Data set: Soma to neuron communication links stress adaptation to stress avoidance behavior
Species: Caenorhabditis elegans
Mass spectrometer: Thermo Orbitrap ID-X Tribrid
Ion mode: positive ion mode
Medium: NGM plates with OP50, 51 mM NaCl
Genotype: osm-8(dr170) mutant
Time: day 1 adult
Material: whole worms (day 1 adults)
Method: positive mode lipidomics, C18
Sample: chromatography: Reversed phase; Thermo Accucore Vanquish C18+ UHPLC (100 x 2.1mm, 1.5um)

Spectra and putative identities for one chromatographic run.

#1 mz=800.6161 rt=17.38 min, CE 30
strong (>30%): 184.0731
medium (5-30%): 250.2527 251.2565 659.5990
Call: Ion formula C45H87NO8P+; adduct and structure open. Class: Glycerophospholipids. Confidence 0.98.
Fragment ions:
184.0731 C5H15NO4P+
250.2527 C17H32N+

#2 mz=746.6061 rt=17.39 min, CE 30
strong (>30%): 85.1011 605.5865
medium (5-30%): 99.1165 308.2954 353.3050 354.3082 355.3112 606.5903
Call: Ion formula C42H85NO7P+; adduct and structure open. Class: Glycerophospholipids. Confidence 1.00.
Fragment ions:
85.1011 C6H13+
99.1165 C7H15+
353.3050 C22H41O3+
605.5865 C40H77O3+

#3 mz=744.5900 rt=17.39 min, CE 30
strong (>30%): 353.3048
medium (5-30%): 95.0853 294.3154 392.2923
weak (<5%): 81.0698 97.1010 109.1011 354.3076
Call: Ion formula C42H83NO7P+; adduct and structure open. Class: Glycerophospholipids. Confidence 1.00.
Fragment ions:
81.0698 C6H9+
95.0853 C7H11+
97.1010 C7H13+
109.1011 C8H13+
294.3154 C20H40N+
353.3048 C22H41O3+
392.2923 C20H43NO4P+

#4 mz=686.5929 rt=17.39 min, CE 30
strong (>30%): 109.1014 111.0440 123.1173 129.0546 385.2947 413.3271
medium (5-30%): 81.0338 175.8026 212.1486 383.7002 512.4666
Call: Ion formula C40H80NO7+; adduct and structure open. Confidence 1.00.
Fragment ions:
81.0338 C5H5O+
109.1014 C8H13+
111.0440 C6H7O2+
123.1173 C9H15+
129.0546 C6H9O3+
385.2947 C22H41O5+
512.4666 C31H62NO4+

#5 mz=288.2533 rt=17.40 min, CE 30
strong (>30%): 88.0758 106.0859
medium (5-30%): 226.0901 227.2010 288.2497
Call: [M+H]+ of C16H33NO3: Lauryl diethanolamide, CCCCCCCCCCCC(=O)N(CCO)CCO, or an isomer much like it. Class: Fatty Acyls. Confidence 0.99.
Fragment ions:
88.0758 C4H10NO+
106.0859 C4H12NO2+
227.2010 C14H27O2+ (C2H7NO lost)
288.2497 C16H34NO3+ precursor
Structure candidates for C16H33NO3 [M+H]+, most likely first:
Lauryl diethanolamide, CCCCCCCCCCCC(=O)N(CCO)CCO: 16%
something else: 84%

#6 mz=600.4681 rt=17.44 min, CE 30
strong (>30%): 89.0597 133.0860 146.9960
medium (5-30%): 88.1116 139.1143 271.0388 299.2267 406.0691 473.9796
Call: Ion formula C30H66NO10+; adduct and structure open. Class: Organooxygen compounds. Confidence 0.90.
Fragment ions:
89.0597 C4H9O2+
133.0860 C6H13O3+

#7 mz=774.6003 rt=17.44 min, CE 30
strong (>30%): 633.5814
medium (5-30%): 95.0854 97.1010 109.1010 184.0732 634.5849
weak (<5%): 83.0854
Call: Ion formula C43H85NO8P+; adduct and structure open. Class: Glycerophospholipids. Confidence 1.00.
Fragment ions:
83.0854 C6H11+
95.0854 C7H11+
97.1010 C7H13+
109.1010 C8H13+
184.0732 C5H15NO4P+
633.5814 C41H77O4+

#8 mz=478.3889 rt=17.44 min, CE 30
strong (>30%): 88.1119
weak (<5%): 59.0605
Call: Ion formula C29H52NO4+; adduct and structure open. Class: Steroids and steroid derivatives. Confidence 0.92.
Fragment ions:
88.1119 C5H14N+

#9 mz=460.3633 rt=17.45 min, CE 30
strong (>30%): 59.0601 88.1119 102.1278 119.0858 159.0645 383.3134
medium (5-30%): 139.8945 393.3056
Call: Ion formula C25H50NO6+; adduct and structure open. Confidence 0.96.
Fragment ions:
119.0858 C9H11+
159.0645 C7H11O4+

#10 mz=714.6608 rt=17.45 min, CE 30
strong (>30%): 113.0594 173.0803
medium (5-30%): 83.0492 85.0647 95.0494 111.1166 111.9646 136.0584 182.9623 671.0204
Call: Formula only (level 4): C43H84O6, [M+NH4]+.
Fragment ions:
83.0492 C5H7O+
85.0647 C5H9O+
95.0494 C6H7O+
111.1166 C8H15+
113.0594 C6H9O2+
173.0803 C8H13O4+

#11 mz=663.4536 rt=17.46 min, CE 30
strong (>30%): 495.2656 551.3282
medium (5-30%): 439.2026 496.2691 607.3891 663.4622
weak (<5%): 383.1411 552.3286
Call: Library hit: Tris(2,4-di-tert-butylphenyl)phosphate; C42H63O4P; [M+H]+; CC(C)(C)c1ccc(OP(=O)(Oc2ccc(C(C)(C)C)cc2C(C)(C)C)Oc2ccc(C(C)(C)C)cc2C(C)(C)C)c(C(C)(C)C)c1. Compound class: Organic acids and derivatives > Organic phosphoric acids and derivatives.
Fragment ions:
383.1411 C22H24O4P+
439.2026 C26H32O4P+
495.2656 C30H40O4P+
551.3282 C34H48O4P+
607.3891 C38H56O4P+ (C4H8 lost)

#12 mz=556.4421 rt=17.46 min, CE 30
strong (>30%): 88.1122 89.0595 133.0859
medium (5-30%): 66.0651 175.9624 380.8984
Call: Ion formula C28H62NO9+; adduct and structure open. Class: Organooxygen compounds. Confidence 0.92.
Fragment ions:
89.0595 C4H9O2+
133.0859 C6H13O3+

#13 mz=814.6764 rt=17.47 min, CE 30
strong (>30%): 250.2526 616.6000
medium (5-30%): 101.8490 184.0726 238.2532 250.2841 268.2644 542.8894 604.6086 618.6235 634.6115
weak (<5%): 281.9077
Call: Lipid HexCer 41:1;O3 (C47H91NO9, [M+H]+); chains and positions are not fixed. Confidence 0.96.
Fragment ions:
184.0726 C9H12O4+•
238.2532 C16H32N+
250.2526 C17H32N+
616.6000 C41H78NO2+
634.6115 C41H80NO3+

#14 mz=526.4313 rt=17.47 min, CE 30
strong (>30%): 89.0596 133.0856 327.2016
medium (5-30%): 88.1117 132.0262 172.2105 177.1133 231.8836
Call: Ion formula C27H60NO8+; adduct and structure open. Class: Organooxygen compounds. Confidence 0.99.
Fragment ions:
327.2016 C14H31O8+

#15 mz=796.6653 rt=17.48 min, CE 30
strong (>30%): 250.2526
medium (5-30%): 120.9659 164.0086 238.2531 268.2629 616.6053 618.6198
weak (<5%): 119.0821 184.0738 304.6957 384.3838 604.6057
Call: Ion C47H90NO8+, likely [M+H]+ of C47H89NO8; structure open. Class: Sphingolipids. Confidence 0.98.
Fragment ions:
238.2531 C16H32N+
250.2526 C17H32N+
268.2629 C17H34NO+
384.3838 C24H50NO2+

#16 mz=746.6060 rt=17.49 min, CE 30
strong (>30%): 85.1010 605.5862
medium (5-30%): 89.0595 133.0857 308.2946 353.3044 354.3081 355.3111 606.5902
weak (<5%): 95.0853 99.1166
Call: Ion formula C42H85NO7P+; adduct and structure open. Class: Glycerophospholipids. Confidence 1.00.
Fragment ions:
85.1010 C6H13+
95.0853 C7H11+
99.1166 C7H15+
308.2946 C20H38NO+
353.3044 C22H41O3+
605.5862 C40H77O3+

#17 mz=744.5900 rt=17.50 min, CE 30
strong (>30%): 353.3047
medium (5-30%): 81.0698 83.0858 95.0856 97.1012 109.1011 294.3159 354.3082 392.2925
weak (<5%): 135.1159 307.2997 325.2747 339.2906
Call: Ion formula C42H83NO7P+; adduct and structure open. Class: Glycerophospholipids. Confidence 1.00.
Fragment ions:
81.0698 C6H9+
83.0858 C6H11+
95.0856 C7H11+
97.1012 C7H13+
109.1011 C8H13+
135.1159 C10H15+
294.3159 C20H40N+
307.2997 C21H39O+
353.3047 C22H41O3+
392.2925 C20H43NO4P+

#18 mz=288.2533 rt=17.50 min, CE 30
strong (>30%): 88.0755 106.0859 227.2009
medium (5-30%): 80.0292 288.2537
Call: [M+H]+ of C16H33NO3: Lauryl diethanolamide, CCCCCCCCCCCC(=O)N(CCO)CCO, or an isomer much like it. Class: Fatty Acyls. Confidence 0.99.
Fragment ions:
88.0755 C4H10NO+
106.0859 C4H12NO2+
227.2009 C14H27O2+ (C2H7NO lost)
288.2537 C16H34NO3+ precursor
Structure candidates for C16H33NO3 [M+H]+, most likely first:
Lauryl diethanolamide, CCCCCCCCCCCC(=O)N(CCO)CCO: 16%
something else: 84%

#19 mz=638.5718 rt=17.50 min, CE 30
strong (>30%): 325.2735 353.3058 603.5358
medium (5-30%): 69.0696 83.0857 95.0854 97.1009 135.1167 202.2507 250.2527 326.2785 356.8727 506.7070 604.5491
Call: DG 17:1_19:1, C39H72O5, [M+NH4]+; diacylglycerol by its class-specific fragments. Chain lengths come from the fragments; sn-positions and double-bond positions are open.
Fragment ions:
69.0696 C5H9+
83.0857 C6H11+
95.0854 C7H11+
97.1009 C7H13+
135.1167 C10H15+
250.2527 C17H32N+
325.2735 C20H37O3+

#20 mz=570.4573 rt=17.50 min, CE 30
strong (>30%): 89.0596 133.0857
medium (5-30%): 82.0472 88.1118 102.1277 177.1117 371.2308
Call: Ion C29H64NO9+, likely [M+NH4]+ of C29H60O9; structure open. Class: Organooxygen compounds. Confidence 0.94.
Fragment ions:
89.0596 C4H9O2+
133.0857 C6H13O3+
177.1117 C8H17O4+
Structure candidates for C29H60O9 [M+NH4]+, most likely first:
CCCCCCCCCCCC(C)OCCOCCOCCOCCOCCOCCOCCOCCO: 26%
CCCCCCCCCCCCCOCCOCCOCCOCCOCCOCCOCCOCCO: 14%
CCCCCCCCCCC(CC)OCCOCCOCCOCCOCCOCCOCCOCCO (in silico): 4%
CCCCCCC(CCCCCC)OCCOCCOCCOCCOCCOCCOCCOCCO (in silico): 3%
something else: 53%

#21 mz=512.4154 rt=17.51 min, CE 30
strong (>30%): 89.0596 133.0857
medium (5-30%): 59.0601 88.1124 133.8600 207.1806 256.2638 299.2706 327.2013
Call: Ion formula C26H58NO8+; adduct and structure open. Class: Organooxygen compounds. Confidence 0.96.
Fragment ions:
89.0596 C4H9O2+
133.0857 C6H13O3+
256.2638 C16H34NO+
327.2013 C14H31O8+

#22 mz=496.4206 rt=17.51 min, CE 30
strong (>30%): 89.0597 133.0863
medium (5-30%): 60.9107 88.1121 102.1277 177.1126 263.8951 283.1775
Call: Ion formula C26H58NO7+; adduct and structure open. Confidence 0.92.

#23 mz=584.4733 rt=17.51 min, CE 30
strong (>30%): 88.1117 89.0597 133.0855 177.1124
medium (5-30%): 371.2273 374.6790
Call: Ion formula C30H66NO9+; adduct and structure open. Class: Organooxygen compounds. Confidence 0.97.
Fragment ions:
89.0597 C4H9O2+
133.0855 C6H13O3+
177.1124 C8H17O4+
371.2273 C16H35O9+

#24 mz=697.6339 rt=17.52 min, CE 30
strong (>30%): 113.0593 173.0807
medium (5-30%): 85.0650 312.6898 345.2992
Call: C43H85O6+ fits the precursor and fragments; [M+H]+ of C43H84O6. Structure not assigned.
Fragment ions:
85.0650 C5H9O+
113.0593 C6H9O2+
173.0807 C8H13O4+
345.2992 C20H41O4+

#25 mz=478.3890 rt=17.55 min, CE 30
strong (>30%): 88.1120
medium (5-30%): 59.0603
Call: Ion formula probably C29H52NO4+. Confidence 0.76.
Fragment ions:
88.1120 C5H14N+
